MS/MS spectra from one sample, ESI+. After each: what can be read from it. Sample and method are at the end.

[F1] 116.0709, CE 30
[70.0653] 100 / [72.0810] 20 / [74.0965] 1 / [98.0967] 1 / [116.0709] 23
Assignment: Ion formula C5H10NO2+; adduct and structure open. Class: Carboxylic acids and derivatives. Possibly formed in the source. (p = 1.00). Retention time: 576 s.
Fragment ions: 70.0653 = C4H8N+; 72.0810 = C4H10N+; 116.0709 = C5H10NO2+ precursor

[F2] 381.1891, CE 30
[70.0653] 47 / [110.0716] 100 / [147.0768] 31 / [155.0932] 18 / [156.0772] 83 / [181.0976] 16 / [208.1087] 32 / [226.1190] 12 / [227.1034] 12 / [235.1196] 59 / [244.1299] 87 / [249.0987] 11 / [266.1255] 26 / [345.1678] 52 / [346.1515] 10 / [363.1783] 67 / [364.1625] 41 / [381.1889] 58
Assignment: Likely formula C16H24N6O5 ([M+H]+, ion C16H25N6O5+). (p = 1.00). Retention time: 582 s.
Fragment ions: 70.0653 = C4H8N+; 110.0716 = C5H8N3+; 147.0768 = C5H11N2O3+; 155.0932 = C6H11N4O+; 156.0772 = C6H10N3O2+; 181.0976 = C9H13N2O2+; 208.1087 = C10H14N3O2+; 226.1190 = C10H16N3O3+; 227.1034 = C10H15N2O4+; 235.1196 = C11H15N4O2+; 244.1299 = C10H18N3O4+; 249.0987 = C11H13N4O3+; 266.1255 = C11H16N5O3+; 345.1678 = C16H21N6O3+; 346.1515 = C16H20N5O4+; 363.1783 = C16H23N6O4+; 364.1625 = C16H22N5O5+; 381.1889 = C16H25N6O5+ precursor

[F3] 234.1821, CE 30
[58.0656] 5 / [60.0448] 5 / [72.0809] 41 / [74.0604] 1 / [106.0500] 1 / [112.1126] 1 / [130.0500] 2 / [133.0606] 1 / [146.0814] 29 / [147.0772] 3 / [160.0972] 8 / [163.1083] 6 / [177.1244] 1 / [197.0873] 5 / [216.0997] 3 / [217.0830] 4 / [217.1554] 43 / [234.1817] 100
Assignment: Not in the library, but it fragments like 3-hydroxypropionyl spermidine (NCCCNCCCCNC(=O)CCO) offset by +15.9949 = +O. That gives C10H23N3O3 ([M+H]+). Reads as an extra oxygen (hydroxylated or oxidized form). The scaffold is a hypothesis. Retention time: 577 s.
Fragment ions: 58.0656 = C3H8N+; 72.0809 = C4H10N+; 74.0604 = C3H8NO+; 112.1126 = C7H14N+; 146.0814 = C6H12NO3+; 160.0972 = C7H14NO3+; 163.1083 = C6H15N2O3+; 177.1244 = C7H17N2O3+; 217.1554 = C10H21N2O3+; 234.1817 = C10H24N3O3+ precursor

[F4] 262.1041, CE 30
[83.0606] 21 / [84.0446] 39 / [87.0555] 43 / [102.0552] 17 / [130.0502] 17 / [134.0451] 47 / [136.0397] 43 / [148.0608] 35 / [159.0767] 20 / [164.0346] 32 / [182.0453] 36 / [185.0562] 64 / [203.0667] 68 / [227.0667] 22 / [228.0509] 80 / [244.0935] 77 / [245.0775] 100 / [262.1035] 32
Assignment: Likely formula C9H15N3O6 ([M+H]+, ion C9H16N3O6+). Class: Carboxylic acids and derivatives. (p = 1.00). Retention time: 565 s.
Chance of each structure for C9H15N3O6 [M+H]+: 22% Gln-Asp, NC(=O)CCC(N)C(=O)NC(CC(=O)O)C(=O)O; 16% Asn-Glu, NC(=O)CC(N)C(=O)NC(CCC(=O)O)C(=O)O; 8% aspartylglutamine, NC(=O)CCC(NC(=O)C(N)CC(=O)O)C(=O)O; 3% glu-asn, NC(=O)CC(NC(=O)C(N)CCC(=O)O)C(=O)O; 51% something else
Fragment ions: 83.0606 = C4H7N2+; 84.0446 = C4H6NO+; 87.0555 = C3H7N2O+; 102.0552 = C4H8NO2+; 130.0502 = C5H8NO3+; 134.0451 = C4H8NO4+; 136.0397 = C7H6NO2+; 148.0608 = C5H10NO4+; 159.0767 = C6H11N2O3+; 164.0346 = C8H6NO3+; 182.0453 = C8H8NO4+; 185.0562 = C7H9N2O4+; 203.0667 = C7H11N2O5+; 227.0667 = C9H11N2O5+; 244.0935 = C9H14N3O5+; 245.0775 = C9H13N2O6+; 262.1035 = C9H16N3O6+ precursor

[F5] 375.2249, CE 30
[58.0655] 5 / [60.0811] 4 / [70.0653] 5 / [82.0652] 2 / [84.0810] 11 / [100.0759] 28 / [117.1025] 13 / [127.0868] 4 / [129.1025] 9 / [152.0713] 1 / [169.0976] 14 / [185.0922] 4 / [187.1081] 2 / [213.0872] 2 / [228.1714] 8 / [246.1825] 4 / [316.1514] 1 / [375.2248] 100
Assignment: Ion formula C16H31N4O6+; adduct and structure open. (p = 0.93). Retention time: 572 s.
Fragment ions: 58.0655 = C3H8N+; 60.0811 = C3H10N+; 70.0653 = C4H8N+; 82.0652 = C5H8N+; 84.0810 = C5H10N+; 100.0759 = C5H10NO+; 117.1025 = C5H13N2O+; 127.0868 = C6H11N2O+; 129.1025 = C6H13N2O+; 152.0713 = C8H10NO2+; 169.0976 = C8H13N2O2+; 185.0922 = C8H13N2O3+; 187.1081 = C8H15N2O3+; 213.0872 = C9H13N2O4+; 228.1714 = C11H22N3O2+; 246.1825 = C11H24N3O3+; 316.1514 = C13H22N3O6+; 375.2248 = C16H31N4O6+ precursor

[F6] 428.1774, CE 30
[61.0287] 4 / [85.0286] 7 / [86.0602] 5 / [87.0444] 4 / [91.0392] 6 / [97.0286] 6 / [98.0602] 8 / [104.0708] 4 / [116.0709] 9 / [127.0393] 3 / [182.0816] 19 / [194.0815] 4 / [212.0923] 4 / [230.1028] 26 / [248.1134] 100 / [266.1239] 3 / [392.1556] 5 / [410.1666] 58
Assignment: Likely formula C16H29NO12 ([M+H]+, ion C16H30NO12+). (p = 0.96). Retention time: 571 s.
Chance of each structure for C16H29NO12 [M+H]+: 6% O=C(O)CCCNCC1(O)OCC(O)C(OC2OC(CO)C(O)C(O)C2O)C1O (in silico); 4% O=C(O)CCCNCC1(O)OC(CO)C(OC2OC(CO)C(O)C(O)C2O)C1O (in silico); 90% something else
Fragment ions: 85.0286 = C4H5O2+; 86.0602 = C4H8NO+; 91.0392 = C3H7O3+; 97.0286 = C5H5O2+; 98.0602 = C5H8NO+; 104.0708 = C4H10NO2+; 116.0709 = C5H10NO2+; 182.0816 = C9H12NO3+; 212.0923 = C10H14NO4+; 230.1028 = C10H16NO5+; 248.1134 = C10H18NO6+; 392.1556 = C16H26NO10+; 410.1666 = C16H28NO11+

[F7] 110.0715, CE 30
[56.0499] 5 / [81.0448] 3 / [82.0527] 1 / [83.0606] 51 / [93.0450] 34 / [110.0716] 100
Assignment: Ion formula C5H8N3+; adduct and structure open. Possibly formed in the source. (p = 1.00). Retention time: 574 s.
Fragment ions: 56.0499 = C3H6N+; 81.0448 = C4H5N2+; 83.0606 = C4H7N2+; 93.0450 = C5H5N2+; 110.0716 = C5H8N3+ precursor

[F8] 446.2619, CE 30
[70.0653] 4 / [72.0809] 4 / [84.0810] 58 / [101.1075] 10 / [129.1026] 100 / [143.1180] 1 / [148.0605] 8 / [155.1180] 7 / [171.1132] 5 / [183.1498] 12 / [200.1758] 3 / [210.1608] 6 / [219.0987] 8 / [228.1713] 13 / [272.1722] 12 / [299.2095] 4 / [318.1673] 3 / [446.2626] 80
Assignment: Likely formula C19H35N5O7 ([M+H]+, ion C19H36N5O7+). Class: Carboxylic acids and derivatives. (p = 0.93). Retention time: 577 s.
Fragment ions: 72.0809 = C4H10N+; 84.0810 = C5H10N+; 101.1075 = C5H13N2+; 129.1026 = C6H13N2O+; 148.0605 = C5H10NO4+; 155.1180 = C8H15N2O+; 171.1132 = C8H15N2O2+; 183.1498 = C10H19N2O+; 210.1608 = C11H20N3O+; 219.0987 = C8H15N2O5+; 228.1713 = C11H22N3O2+; 272.1722 = C11H22N5O3+; 446.2626 = C19H36N5O7+ precursor

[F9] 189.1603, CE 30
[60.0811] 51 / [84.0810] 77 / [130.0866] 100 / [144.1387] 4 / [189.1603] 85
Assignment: Ion formula C9H21N2O2+; adduct and structure open. (p = 1.00). Retention time: 564 s.
Fragment ions: 60.0811 = C3H10N+; 84.0810 = C5H10N+; 130.0866 = C6H12NO2+; 144.1387 = C8H18NO+; 189.1603 = C9H21N2O2+ precursor

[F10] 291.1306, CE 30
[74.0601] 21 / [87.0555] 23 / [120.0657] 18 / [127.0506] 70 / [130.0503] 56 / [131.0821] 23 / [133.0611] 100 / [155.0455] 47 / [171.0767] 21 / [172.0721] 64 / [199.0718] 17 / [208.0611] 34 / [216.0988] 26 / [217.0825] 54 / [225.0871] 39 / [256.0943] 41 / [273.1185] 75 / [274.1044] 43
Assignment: Likely formula C10H18N4O6 ([M+H]+, ion C10H19N4O6+). Class: Carboxylic acids and derivatives. (p = 0.97). Retention time: 572 s.
Chance of each structure for C10H18N4O6 [M+H]+: 49% Gly-Asn-Thr, CC(O)C(NC(=O)C(CC(N)=O)NC(=O)CN)C(=O)O; 51% something else
Fragment ions: 74.0601 = C3H8NO+; 87.0555 = C3H7N2O+; 120.0657 = C4H10NO3+; 127.0506 = C5H7N2O2+; 130.0503 = C5H8NO3+; 131.0821 = C5H11N2O2+; 133.0611 = C4H9N2O3+; 155.0455 = C6H7N2O3+; 171.0767 = C7H11N2O3+; 172.0721 = C6H10N3O3+; 199.0718 = C8H11N2O4+; 216.0988 = C8H14N3O4+; 217.0825 = C8H13N2O5+; 256.0943 = C10H14N3O5+; 274.1044 = C10H16N3O6+

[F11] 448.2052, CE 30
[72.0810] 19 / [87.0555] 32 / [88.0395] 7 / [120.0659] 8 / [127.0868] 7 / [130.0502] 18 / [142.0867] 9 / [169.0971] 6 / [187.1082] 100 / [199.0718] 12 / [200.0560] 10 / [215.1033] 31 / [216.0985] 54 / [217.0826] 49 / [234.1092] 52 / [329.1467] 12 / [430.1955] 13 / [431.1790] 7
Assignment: Likely formula C17H29N5O9 ([M+H]+, ion C17H30N5O9+). Class: Polypeptides. (p = 1.00). Retention time: 563 s.
Chance of each structure for C17H29N5O9 [M+H]+: 18% CC(C)C(NC(=O)C(N)CC(=O)O)C(=O)NC(CC(N)=O)C(=O)NC(C(=O)O)C(C)O (in silico); 82% something else
Fragment ions: 72.0810 = C4H10N+; 87.0555 = C3H7N2O+; 88.0395 = C3H6NO2+; 120.0659 = C4H10NO3+; 127.0868 = C6H11N2O+; 130.0502 = C5H8NO3+; 142.0867 = C7H12NO2+; 169.0971 = C8H13N2O2+; 187.1082 = C8H15N2O3+; 199.0718 = C8H11N2O4+; 200.0560 = C8H10NO5+; 215.1033 = C9H15N2O4+; 216.0985 = C8H14N3O4+; 217.0826 = C8H13N2O5+; 234.1092 = C8H16N3O5+; 329.1467 = C13H21N4O6+; 430.1955 = C17H28N5O8+; 431.1790 = C17H27N4O9+

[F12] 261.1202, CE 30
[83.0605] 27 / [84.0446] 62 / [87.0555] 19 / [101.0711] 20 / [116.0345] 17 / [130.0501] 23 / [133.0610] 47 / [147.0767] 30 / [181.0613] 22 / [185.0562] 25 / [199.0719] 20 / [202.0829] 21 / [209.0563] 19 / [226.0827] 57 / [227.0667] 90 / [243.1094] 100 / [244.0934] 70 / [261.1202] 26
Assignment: Likely formula C9H16N4O5 ([M+H]+, ion C9H17N4O5+). Class: Carboxylic acids and derivatives. (p = 1.00). Retention time: 573 s.
Chance of each structure for C9H16N4O5 [M+H]+: 12% Asn-Gln, NC(=O)CCC(NC(=O)C(N)CC(N)=O)C(=O)O; 6% Glutaminyl-asparagine, NC(=O)CCC(N)C(=O)NC(CC(N)=O)C(=O)O; 82% something else
Fragment ions: 83.0605 = C4H7N2+; 84.0446 = C4H6NO+; 87.0555 = C3H7N2O+; 101.0711 = C4H9N2O+; 116.0345 = C4H6NO3+; 130.0501 = C5H8NO3+; 133.0610 = C4H9N2O3+; 147.0767 = C5H11N2O3+; 181.0613 = C8H9N2O3+; 185.0562 = C7H9N2O4+; 199.0719 = C8H11N2O4+; 202.0829 = C7H12N3O4+; 226.0827 = C9H12N3O4+; 243.1094 = C9H15N4O4+; 244.0934 = C9H14N3O5+; 261.1202 = C9H17N4O5+ precursor

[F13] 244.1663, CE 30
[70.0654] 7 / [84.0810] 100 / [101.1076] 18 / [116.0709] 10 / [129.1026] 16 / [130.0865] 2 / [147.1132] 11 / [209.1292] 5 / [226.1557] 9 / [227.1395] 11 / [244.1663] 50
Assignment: C11H21N3O3, [M+H]+: Lysylproline or an isomer (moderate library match). NCCCCC(N)C(=O)N1CCCC1C(=O)O. Compound class: Organic acids and derivatives / Carboxylic acids and derivatives. Retention time: 581 s.
Fragment ions: 70.0654 = C4H8N+; 84.0810 = C5H10N+; 101.1076 = C5H13N2+; 116.0709 = C5H10NO2+; 129.1026 = C6H13N2O+; 130.0865 = C6H12NO2+; 147.1132 = C6H15N2O2+; 209.1292 = C11H17N2O2+; 226.1557 = C11H20N3O2+; 227.1395 = C11H19N2O3+; 244.1663 = C11H22N3O3+ precursor

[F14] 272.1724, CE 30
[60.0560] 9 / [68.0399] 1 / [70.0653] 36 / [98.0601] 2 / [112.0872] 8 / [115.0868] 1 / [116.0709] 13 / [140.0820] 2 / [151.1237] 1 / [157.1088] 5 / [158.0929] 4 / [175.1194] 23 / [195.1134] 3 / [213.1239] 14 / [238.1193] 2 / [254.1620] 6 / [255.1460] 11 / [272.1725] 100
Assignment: Ion formula C11H22N5O3+; adduct and structure open. (p = 1.00). Retention time: 574 s.
Fragment ions: 70.0653 = C4H8N+; 98.0601 = C5H8NO+; 112.0872 = C5H10N3+; 116.0709 = C5H10NO2+; 140.0820 = C6H10N3O+; 157.1088 = C6H13N4O+; 158.0929 = C6H12N3O2+; 175.1194 = C6H15N4O2+; 195.1134 = C10H15N2O2+; 213.1239 = C10H17N2O3+; 254.1620 = C11H20N5O2+; 255.1460 = C11H19N4O3+; 272.1725 = C11H22N5O3+ precursor

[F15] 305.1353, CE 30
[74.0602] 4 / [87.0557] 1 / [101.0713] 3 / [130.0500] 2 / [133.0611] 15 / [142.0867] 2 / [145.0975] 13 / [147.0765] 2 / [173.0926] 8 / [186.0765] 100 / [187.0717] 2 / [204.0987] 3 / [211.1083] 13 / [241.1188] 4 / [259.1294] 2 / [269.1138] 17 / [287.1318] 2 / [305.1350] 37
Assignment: Best ion formula, uncertain: C12H21N2O7+. Class: Carboxylic acids and derivatives. (p = 0.71). Retention time: 568 s.
Chance of each structure for C12H20N2O7 [M+H]+: 33% Deoxymugineic acid (DMA), O=C(O)C(O)CCNC(CCN1CCC1C(=O)O)C(=O)O; 67% something else
Fragment ions: 74.0602 = C3H8NO+; 133.0611 = C4H9N2O3+; 145.0975 = C6H13N2O2+; 173.0926 = C7H13N2O3+; 186.0765 = C8H12NO4+; 211.1083 = C10H15N2O3+; 269.1138 = C12H17N2O5+; 305.1350 = C12H21N2O7+ precursor

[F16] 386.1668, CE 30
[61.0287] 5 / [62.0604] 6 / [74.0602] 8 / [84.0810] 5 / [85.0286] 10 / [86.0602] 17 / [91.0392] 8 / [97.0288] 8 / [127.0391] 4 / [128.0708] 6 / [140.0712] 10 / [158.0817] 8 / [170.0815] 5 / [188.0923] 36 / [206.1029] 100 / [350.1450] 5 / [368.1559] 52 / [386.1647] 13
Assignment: Likely formula C14H27NO11 ([M+H]+, ion C14H28NO11+). (p = 0.99). Retention time: 572 s.
Fragment ions: 61.0287 = C2H5O2+; 62.0604 = C2H8NO+; 74.0602 = C3H8NO+; 84.0810 = C5H10N+; 85.0286 = C4H5O2+; 86.0602 = C4H8NO+; 91.0392 = C3H7O3+; 97.0288 = C5H5O2+; 128.0708 = C6H10NO2+; 140.0712 = C7H10NO2+; 158.0817 = C7H12NO3+; 170.0815 = C8H12NO3+; 188.0923 = C8H14NO4+; 206.1029 = C8H16NO5+; 350.1450 = C14H24NO9+; 368.1559 = C14H26NO10+; 386.1647 = C14H28NO11+ precursor

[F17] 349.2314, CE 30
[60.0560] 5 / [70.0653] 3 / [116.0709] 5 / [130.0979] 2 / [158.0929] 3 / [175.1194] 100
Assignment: Ion formula C12H29N8O4+; adduct and structure open. Class: Carboxylic acids and derivatives. (p = 0.99). Retention time: 576 s.
Fragment ions: 116.0709 = C5H10NO2+; 175.1194 = C6H15N4O2+

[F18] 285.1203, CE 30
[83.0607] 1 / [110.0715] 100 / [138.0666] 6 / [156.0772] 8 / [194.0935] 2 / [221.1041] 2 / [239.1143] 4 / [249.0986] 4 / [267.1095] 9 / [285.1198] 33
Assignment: Level 3: related to the [M+H]+ ion of Histidylserine, NC(Cc1cnc[nH]1)C(=O)NC(CO)C(=O)O, with +C2H2O (+42.0106 Da). Formula C11H16N4O5, [M+H]+. Retention time: 583 s.
Fragment ions: 110.0715 = C5H8N3+; 138.0666 = C6H8N3O+; 156.0772 = C6H10N3O2+; 194.0935 = C9H12N3O2+; 221.1041 = C10H13N4O2+; 239.1143 = C10H15N4O3+; 249.0986 = C11H13N4O3+; 267.1095 = C11H15N4O4+; 285.1198 = C11H17N4O5+ precursor

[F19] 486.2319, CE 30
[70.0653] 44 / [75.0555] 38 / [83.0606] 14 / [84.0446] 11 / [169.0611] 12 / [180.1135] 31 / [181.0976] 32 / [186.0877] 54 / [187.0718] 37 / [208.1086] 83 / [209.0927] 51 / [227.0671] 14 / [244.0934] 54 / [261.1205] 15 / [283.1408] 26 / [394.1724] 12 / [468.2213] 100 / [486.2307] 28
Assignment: Likely formula C19H31N7O8 ([M+H]+, ion C19H32N7O8+). Class: Polypeptides. (p = 0.98). Retention time: 566 s.
Chance of each structure for C19H31N7O8 [M+H]+: 19% NC(=O)CCC(N)C(=O)N1CCCC1C(=O)NCC(=O)NC(CCC(N)=O)C(=O)NCC(=O)O (in silico); 81% something else
Fragment ions: 70.0653 = C4H8N+; 75.0555 = C2H7N2O+; 83.0606 = C4H7N2+; 84.0446 = C4H6NO+; 169.0611 = C7H9N2O3+; 180.1135 = C9H14N3O+; 181.0976 = C9H13N2O2+; 186.0877 = C7H12N3O3+; 187.0718 = C7H11N2O4+; 208.1086 = C10H14N3O2+; 209.0927 = C10H13N2O3+; 227.0671 = C9H11N2O5+; 244.0934 = C9H14N3O5+; 261.1205 = C9H17N4O5+; 283.1408 = C12H19N4O4+; 394.1724 = C17H24N5O6+; 468.2213 = C19H30N7O7+; 486.2307 = C19H32N7O8+ precursor

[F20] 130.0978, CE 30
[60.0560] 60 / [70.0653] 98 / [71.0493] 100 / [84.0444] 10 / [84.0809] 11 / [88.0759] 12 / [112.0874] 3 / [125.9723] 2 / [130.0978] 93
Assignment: Ion formula C5H12N3O+; adduct and structure open. Possibly formed in the source. (p = 1.00). Retention time: 576 s.
Fragment ions: 70.0653 = C4H8N+; 71.0493 = C4H7O+; 84.0444 = C4H6NO+; 88.0759 = C4H10NO+; 130.0978 = C5H12N3O+ precursor

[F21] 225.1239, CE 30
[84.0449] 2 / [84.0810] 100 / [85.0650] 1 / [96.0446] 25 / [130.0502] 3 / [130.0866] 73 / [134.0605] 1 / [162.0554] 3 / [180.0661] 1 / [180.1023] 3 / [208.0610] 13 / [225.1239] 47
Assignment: Ion formula C11H17N2O3+; adduct and structure open. Class: Carboxylic acids and derivatives. (p = 1.00). Retention time: 562 s.
Chance of each structure: 30% 2-amino-6-(3-hydroxypyridin-1-ium-1-yl)hexanoic acid, NC(CCCC[n+]1cccc(O)c1)C(=O)O as [M]+; 4% NC(CCCCn1ccc(=O)cc1)C(=O)O as [M+H]+ (in silico); 66% something else
Fragment ions: 84.0810 = C5H10N+; 96.0446 = C5H6NO+; 130.0866 = C6H12NO2+; 225.1239 = C11H17N2O3+ precursor

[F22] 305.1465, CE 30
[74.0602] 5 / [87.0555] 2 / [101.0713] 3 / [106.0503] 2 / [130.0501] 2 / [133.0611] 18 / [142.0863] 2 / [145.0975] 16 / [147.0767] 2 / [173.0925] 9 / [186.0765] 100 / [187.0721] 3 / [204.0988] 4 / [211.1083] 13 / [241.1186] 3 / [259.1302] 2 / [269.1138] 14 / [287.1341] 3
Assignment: Likely formula C11H20N4O6 ([M+H]+, ion C11H21N4O6+). (p = 0.94). Retention time: 567 s.
Chance of each structure for C11H20N4O6 [M+H]+: 23% Thr-Ala-Asn, CC(NC(=O)C(N)C(C)O)C(=O)NC(CC(N)=O)C(=O)O; 77% something else
Fragment ions: 74.0602 = C3H8NO+; 133.0611 = C4H9N2O3+; 145.0975 = C6H13N2O2+; 173.0925 = C7H13N2O3+; 186.0765 = C8H12NO4+; 211.1083 = C10H15N2O3+

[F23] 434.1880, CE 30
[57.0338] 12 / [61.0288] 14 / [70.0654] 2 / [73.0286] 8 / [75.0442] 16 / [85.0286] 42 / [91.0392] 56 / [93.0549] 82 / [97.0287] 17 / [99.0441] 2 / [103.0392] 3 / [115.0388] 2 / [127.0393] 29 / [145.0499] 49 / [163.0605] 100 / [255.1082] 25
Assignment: Likely formula C15H28O13 ([M+NH4]+, ion C15H32NO13+). Class: Glycerolipids. (p = 0.99). Retention time: 564 s.
Chance of each structure for C15H28O13 [M+NH4]+: 9% OCC(O)COC1OC(COC2OC(CO)C(O)C(O)C2O)C(O)C(O)C1O; 5% OCC1OC(OCC(O)COC2OC(CO)C(O)C(O)C2O)C(O)C(O)C1O; 4% 2-(D-glucopyranosyloxy)-3-hydroxypropyl D-galactopyranoside, OCC(COC1OC(CO)C(O)C(O)C1O)OC1OC(CO)C(O)C(O)C1O; 82% something else
Fragment ions: 57.0338 = C3H5O+; 61.0288 = C2H5O2+; 73.0286 = C3H5O2+; 75.0442 = C3H7O2+; 85.0286 = C4H5O2+; 91.0392 = C3H7O3+; 93.0549 = C3H9O3+; 97.0287 = C5H5O2+; 127.0393 = C6H7O3+; 145.0499 = C6H9O4+; 163.0605 = C6H11O5+; 255.1082 = C9H19O8+

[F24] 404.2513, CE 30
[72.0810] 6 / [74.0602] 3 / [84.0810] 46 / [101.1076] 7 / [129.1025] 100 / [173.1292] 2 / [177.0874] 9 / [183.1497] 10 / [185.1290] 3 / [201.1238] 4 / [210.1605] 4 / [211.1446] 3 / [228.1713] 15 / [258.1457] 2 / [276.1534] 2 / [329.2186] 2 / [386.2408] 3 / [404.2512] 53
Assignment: Likely formula C17H33N5O6 ([M+H]+, ion C17H34N5O6+). Class: Polypeptides. (p = 1.00). Retention time: 574 s.
Chance of each structure for C17H33N5O6 [M+H]+: 12% CC(C)C(NC(=O)C(N)CCCCN)C(=O)NC(C(=O)NCC(=O)O)C(C)O (in silico); 88% something else
Fragment ions: 72.0810 = C4H10N+; 84.0810 = C5H10N+; 101.1076 = C5H13N2+; 129.1025 = C6H13N2O+; 177.0874 = C6H13N2O4+; 183.1497 = C10H19N2O+; 210.1605 = C11H20N3O+; 228.1713 = C11H22N3O2+; 404.2512 = C17H34N5O6+ precursor

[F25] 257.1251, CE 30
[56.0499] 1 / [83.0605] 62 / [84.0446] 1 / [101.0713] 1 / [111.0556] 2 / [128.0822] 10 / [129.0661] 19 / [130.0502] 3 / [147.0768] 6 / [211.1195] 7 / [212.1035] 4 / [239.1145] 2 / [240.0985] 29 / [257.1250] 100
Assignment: Ion formula C10H17N4O4+; adduct and structure open. Class: Carboxylic acids and derivatives. (p = 1.00). Retention time: 567 s.
Fragment ions: 83.0605 = C4H7N2+; 128.0822 = C5H10N3O+; 129.0661 = C5H9N2O2+; 130.0502 = C5H8NO3+; 147.0768 = C5H11N2O3+; 211.1195 = C9H15N4O2+; 212.1035 = C9H14N3O3+; 240.0985 = C10H14N3O4+; 257.1250 = C10H17N4O4+ precursor

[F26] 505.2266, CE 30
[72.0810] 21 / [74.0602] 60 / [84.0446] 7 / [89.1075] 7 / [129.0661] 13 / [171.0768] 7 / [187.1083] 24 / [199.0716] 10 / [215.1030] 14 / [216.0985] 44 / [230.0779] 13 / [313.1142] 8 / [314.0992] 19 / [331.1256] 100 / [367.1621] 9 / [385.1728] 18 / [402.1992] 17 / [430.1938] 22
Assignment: Likely formula C19H32N6O10 ([M+H]+, ion C19H33N6O10+). (p = 1.00). Retention time: 563 s.
Chance of each structure for C19H32N6O10 [M+H]+: 20% CC(C)C(NC(=O)C(CC(=O)O)NC(=O)C(CC(N)=O)NC(=O)C(N)C(C)O)C(=O)NCC(=O)O (in silico); 80% something else
Fragment ions: 72.0810 = C4H10N+; 74.0602 = C3H8NO+; 84.0446 = C4H6NO+; 89.1075 = C4H13N2+; 129.0661 = C5H9N2O2+; 171.0768 = C7H11N2O3+; 187.1083 = C8H15N2O3+; 199.0716 = C8H11N2O4+; 215.1030 = C9H15N2O4+; 216.0985 = C8H14N3O4+; 230.0779 = C8H12N3O5+; 314.0992 = C12H16N3O7+; 331.1256 = C12H19N4O7+; 367.1621 = C16H23N4O6+; 385.1728 = C16H25N4O7+; 402.1992 = C16H28N5O7+; 430.1938 = C17H28N5O8+

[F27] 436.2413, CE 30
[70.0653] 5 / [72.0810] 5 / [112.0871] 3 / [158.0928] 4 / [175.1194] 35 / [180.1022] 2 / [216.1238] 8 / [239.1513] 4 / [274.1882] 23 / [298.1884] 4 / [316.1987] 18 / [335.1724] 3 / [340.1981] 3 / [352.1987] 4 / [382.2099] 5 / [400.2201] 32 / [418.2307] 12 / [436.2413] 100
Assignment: Likely formula C17H33N5O8 ([M+H]+, ion C17H34N5O8+). Class: Carboxylic acids and derivatives. (p = 0.91). Retention time: 565 s.
Fragment ions: 70.0653 = C4H8N+; 72.0810 = C4H10N+; 112.0871 = C5H10N3+; 158.0928 = C6H12N3O2+; 175.1194 = C6H15N4O2+; 180.1022 = C10H14NO2+; 216.1238 = C10H18NO4+; 239.1513 = C11H19N4O2+; 274.1882 = C11H24N5O3+; 298.1884 = C13H24N5O3+; 316.1987 = C13H26N5O4+; 335.1724 = C16H23N4O4+; 352.1987 = C16H26N5O4+; 382.2099 = C17H28N5O5+; 400.2201 = C17H30N5O6+; 418.2307 = C17H32N5O7+; 436.2413 = C17H34N5O8+ precursor

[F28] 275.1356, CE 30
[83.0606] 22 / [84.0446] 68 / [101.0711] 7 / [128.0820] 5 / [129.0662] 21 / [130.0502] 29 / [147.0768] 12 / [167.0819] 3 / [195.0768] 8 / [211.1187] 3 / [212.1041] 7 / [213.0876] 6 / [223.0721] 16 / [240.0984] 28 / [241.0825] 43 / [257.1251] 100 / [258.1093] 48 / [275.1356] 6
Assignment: Likely formula C10H18N4O5 ([M+H]+, ion C10H19N4O5+). Class: Carboxylic acids and derivatives. (p = 0.98). Retention time: 569 s.
Chance of each structure for C10H18N4O5 [M+H]+: 17% H-Gln-Gln-OH, NC(=O)CCC(N)C(=O)NC(CCC(N)=O)C(=O)O; 3% Glutaminyl-Gamma-glutamate, NC(=O)CCC(N)C(=O)NC(=O)CCC(N)C(=O)O; 80% something else
Fragment ions: 83.0606 = C4H7N2+; 84.0446 = C4H6NO+; 101.0711 = C4H9N2O+; 128.0820 = C5H10N3O+; 129.0662 = C5H9N2O2+; 130.0502 = C5H8NO3+; 147.0768 = C5H11N2O3+; 195.0768 = C9H11N2O3+; 212.1041 = C9H14N3O3+; 213.0876 = C9H13N2O4+; 240.0984 = C10H14N3O4+; 257.1251 = C10H17N4O4+; 258.1093 = C10H16N3O5+; 275.1356 = C10H19N4O5+ precursor

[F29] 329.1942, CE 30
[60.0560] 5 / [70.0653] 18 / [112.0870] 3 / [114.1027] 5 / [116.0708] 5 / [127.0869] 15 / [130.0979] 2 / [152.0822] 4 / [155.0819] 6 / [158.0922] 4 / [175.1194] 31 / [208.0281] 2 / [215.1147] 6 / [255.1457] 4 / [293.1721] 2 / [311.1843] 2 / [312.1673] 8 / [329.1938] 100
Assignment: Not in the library, but it fragments like a known compound (CCC(C)C(N)C(=O)N1CCCC1C(=O)NC(CCCN=C(N)N)C(=O)O) offset by -56.0626 = -C4H8. So [M+H]+ of C13H24N6O4. The formula is firmer than the structure. Retention time: 580 s.
Fragment ions: 70.0653 = C4H8N+; 112.0870 = C5H10N3+; 114.1027 = C5H12N3+; 116.0708 = C5H10NO2+; 127.0869 = C6H11N2O+; 130.0979 = C5H12N3O+; 155.0819 = C7H11N2O2+; 158.0922 = C6H12N3O2+; 175.1194 = C6H15N4O2+; 255.1457 = C11H19N4O3+; 293.1721 = C13H21N6O2+; 311.1843 = C13H23N6O3+; 312.1673 = C13H22N5O4+; 329.1938 = C13H25N6O4+ precursor

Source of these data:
Sample origin: Homo sapiens
MS platform: Thermo Q Exactive Plus Orbitrap
Material: jejunum lumen supernatant
Method: HILIC, positive mode
Time: time point 11
Run details: factor: Time point 11
Project: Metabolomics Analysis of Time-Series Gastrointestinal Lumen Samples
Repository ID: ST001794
